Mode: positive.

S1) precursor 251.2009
1) (251.201, 100) <precursor>
2) (175.148, 33) <C13H19+ (loss of C3H8O2)>
3) (233.190, 23) <C16H25O+ (loss of H2O)>
4) (95.086, 14) <C7H11+>
5) (139.112, 12) <C9H15O+>
6) (215.180, 11) <C16H23+ (loss of 2 H2O)>
7) (113.096, 9) <C7H13O+>
8) (135.117, 8) <C10H15+>
9) (125.097, 7) <C8H13O+>
10) (119.086, 6) <C9H11+>
11) (121.101, 6) <C9H13+>
12) (159.117, 6)
13) (177.127, 5) <C12H17O+ (loss of C4H10O)>
14) (109.101, 5) <C8H13+>
15) (107.085, 5) <C8H11+>
16) (97.065, 4) <C6H9O+>
17) (149.132, 4) <C11H17+>
18) (133.101, 3) <C10H13+>
19) (191.180, 3) <C14H23+ (loss of C2H4O2)>
20) (109.064, 3) <C7H9O+>
21) (173.133, 3) <C13H17+ (loss of C3H10O2)>
22) (193.159, 2) <C13H21O+ (loss of C3H6O)>
23) (137.096, 2) <C9H13O+>
24) (147.117, 2) <C11H15+>
25) (209.190, 2) <C14H25O+ (loss of C2H2O)>
26) (145.101, 1)
27) (123.080, 1) <C8H11O+>
28) (153.128, 1) <C10H17O+ (loss of C6H10O)>
Assignment: Ion C16H27O2+, likely [M+H]+ of C16H26O2; structure open. RT 3.8 min.

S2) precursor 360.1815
1) (270.149, 100) <C17H20NO2+ (loss of C3H6O3)>
2) (300.159, 90) <C18H22NO3+ (loss of C2H4O2)>
3) (282.149, 84) <C18H20NO2+ (loss of C2H6O3)>
4) (360.182, 62) <precursor>
5) (103.039, 47) <C4H7O3+>
6) (296.164, 46) <C19H22NO2+ (loss of CH2O2 + H2O)>
7) (258.149, 36) <C16H20NO2+>
8) (168.081, 34) <C12H10N+>
9) (254.154, 32) <C17H20NO+>
10) (214.087, 30) <C13H12NO2+>
11) (314.175, 22) <C19H24NO3+ (loss of CH2O2)>
12) (224.144, 21) <C16H18N+>
13) (91.054, 17) <C7H7+>
14) (324.159, 15) <C20H22NO3+ (loss of 2 H2O)>
15) (156.081, 14) <C11H10N+>
16) (198.091, 13) <C13H12NO+>
17) (155.073, 12) <C11H9N+•>
18) (212.144, 11) <C15H18N+>
19) (342.170, 11) <C20H24NO4+ (loss of H2O)>
20) (263.139, 11)
21) (236.144, 11) <C17H18N+>
22) (185.084, 10) <C12H11NO+•>
23) (170.097, 10) <C12H12N+>
24) (180.081, 10) <C13H10N+>
25) (181.089, 10)
26) (225.185, 9)
27) (194.097, 9) <C14H12N+>
28) (167.073, 9)
Assignment: Ion C20H26NO5+, likely [M+H]+ of C20H25NO5; structure open. RT 3.8 min.

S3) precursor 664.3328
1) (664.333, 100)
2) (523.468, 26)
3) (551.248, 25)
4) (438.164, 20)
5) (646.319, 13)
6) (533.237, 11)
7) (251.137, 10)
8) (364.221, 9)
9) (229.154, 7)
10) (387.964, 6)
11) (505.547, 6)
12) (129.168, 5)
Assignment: Unknown. RT 3.9 min.

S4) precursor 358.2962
1) (262.253, 100) <C18H32N+ (loss of C2H8O4)>
2) (304.263, 42) <C20H34NO+ (loss of 3 H2O)>
3) (322.274, 20) <C20H36NO2+ (loss of 2 H2O)>
4) (86.060, 5) <C4H8NO+>
5) (84.081, 5) <C5H10N+>
6) (97.065, 5) <C6H9O+>
Assignment: The ion is C20H40NO4+. RT 3.9 min.

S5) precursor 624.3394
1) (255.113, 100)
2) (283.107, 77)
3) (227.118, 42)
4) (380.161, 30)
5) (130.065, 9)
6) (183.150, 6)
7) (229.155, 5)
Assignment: No confident match or formula. RT 3.9 min.

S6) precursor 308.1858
1) (136.076, 100) <C8H10NO+ tyrosine immonium>
2) (182.081, 74) <C9H12NO3+>
3) (165.055, 59) <C9H9O3+>
4) (123.044, 8) <C7H7O2+>
5) (119.049, 8) <C8H7O+>
6) (147.044, 7) <C9H7O2+>
Assignment: [M+H]+, C17H25NO4, CCCCCCCC(=O)NC(Cc1ccc(O)cc1)C(=O)O, Tyr-C8:0 [level 2] No standard was run, so an isomer is possible. (Organic acids and derivatives / Carboxylic acids and derivatives). RT 3.9 min.

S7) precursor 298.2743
1) (280.264, 100) <C18H34NO+ (loss of H2O)>
2) (238.253, 61) <C16H32N+ (loss of C2H4O2)>
3) (95.086, 36) <C7H11+>
4) (81.070, 26)
5) (109.101, 23) <C8H13+>
6) (83.086, 20) <C6H11+>
7) (123.117, 12) <C9H15+>
8) (97.101, 12) <C7H13+>
9) (224.201, 8) <C14H26NO+ (loss of C4H10O)>
10) (182.191, 7) <C12H24N+>
11) (198.185, 6)
12) (184.169, 6) <C11H22NO+>
13) (111.117, 6) <C8H15+>
Assignment: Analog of N-(10-hydroxy-10-methylundecyl)acetamide (CC(=O)NCCCCCCCCCC(C)(C)O); mass difference +54.0470, +C4H6. Ion C18H36NO2+, neutral C18H35NO2. The link is tentative. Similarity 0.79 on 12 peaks. RT 3.9 min.

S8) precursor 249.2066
1) (115.112, 100) <C7H15O+>
2) (117.091, 63) <C6H13O2+>
3) (173.154, 61) <C10H21O2+ (loss of C3H8O2)>
4) (101.096, 9) <C6H13O+>
5) (97.101, 6) <C7H13+>
6) (100.076, 6)
7) (76.082, 6)
8) (106.856, 5)
Assignment: Ion C13H29O4+, likely [M+H]+ of C13H28O4; structure open. Likely class: Organooxygen compounds. RT 3.9 min.
Possible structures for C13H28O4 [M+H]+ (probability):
Tri(propylene glycol) butyl ether, CCCCOCC(C)OCC(C)OCC(C)O: 30%
2-[2-(2-butoxypropoxy)propoxy]propan-1-ol, CCCCOC(C)COC(C)COC(C)CO: 8%
1-[1-(2-butoxypropoxy)propan-2-yloxy]propan-2-ol, CCCCOC(C)COCC(C)OCC(C)O: 4%
not listed: 58%

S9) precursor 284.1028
1) (238.098, 100) <C14H12N3O+ (loss of CH2O2)>
2) (185.071, 62) <C11H9N2O+ (loss of C4H5NO2)>
3) (284.102, 58) <precursor>
4) (213.066, 52) <C12H9N2O2+ (loss of C3H5NO)>
5) (261.100, 5)
Assignment: Ion C15H14N3O3+, likely [M+H]+ of C15H13N3O3; structure open. RT 4.0 min.
Possible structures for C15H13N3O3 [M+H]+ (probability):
2-(9H-pyrido[3,4-b]indole-3-carbonylamino)propanoic acid, CC(NC(=O)c1cc2c(cn1)[nH]c1ccccc12)C(=O)O: 29%
CC(NC(=O)c1nccc2c1[nH]c1ccccc12)C(=O)O (in silico): 15%
not listed: 56%

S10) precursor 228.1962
1) (95.086, 100) <C7H11+>
2) (175.148, 63) <C13H19+ (loss of 2 H2O + NH3)>
3) (109.101, 55) <C8H13+>
4) (83.086, 36) <C6H11+>
5) (81.070, 36) <C6H9+>
6) (97.101, 26) <C7H13+>
7) (193.159, 25) <C13H21O+ (loss of H2O + NH3)>
8) (133.101, 22) <C10H13+ (loss of C3H13NO2)>
9) (119.086, 18) <C9H11+>
10) (211.108, 13)
11) (151.148, 13) <C11H19+ (loss of C2H7NO2)>
12) (111.080, 13) <C7H11O+>
13) (93.070, 12) <C7H9+>
14) (147.117, 10) <C11H15+ (loss of C2H11NO2)>
15) (228.196, 10) <precursor>
16) (211.169, 9) <C13H23O2+ (loss of NH3)>
17) (107.086, 8) <C8H11+>
18) (141.102, 7)
19) (135.117, 7) <C10H15+ (loss of C3H11NO2)>
20) (123.117, 7) <C9H15+>
21) (97.065, 7) <C6H9O+>
22) (105.070, 7) <C8H9+>
23) (149.133, 6) <C11H17+ (loss of C2H9NO2)>
24) (91.054, 6) <C7H7+>
25) (137.096, 6)
26) (79.054, 6) <C6H7+>
27) (85.065, 5) <C5H9O+>
Assignment: The ion is C13H26NO2+. Likely class: Fatty Acyls. RT 4.1 min.

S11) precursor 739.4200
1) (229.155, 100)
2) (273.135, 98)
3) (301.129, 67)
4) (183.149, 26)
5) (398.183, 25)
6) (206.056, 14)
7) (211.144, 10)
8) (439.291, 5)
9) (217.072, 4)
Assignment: No confident match or formula. RT 4.1 min.

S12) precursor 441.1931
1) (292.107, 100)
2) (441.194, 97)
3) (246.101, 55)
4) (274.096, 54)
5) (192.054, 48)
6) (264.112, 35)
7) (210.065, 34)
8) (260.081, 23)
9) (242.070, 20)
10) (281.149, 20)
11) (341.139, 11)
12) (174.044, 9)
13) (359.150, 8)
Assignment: Not annotated. RT 4.1 min.

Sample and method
Sample origin: Bacillus cereus
Instrument: Q Exactive
Preparation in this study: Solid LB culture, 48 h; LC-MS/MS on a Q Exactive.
This injection: medium: LB agar; time: 48 h; strain: AH187; genotype: eps mutant
Data set: Baccereus
Accession: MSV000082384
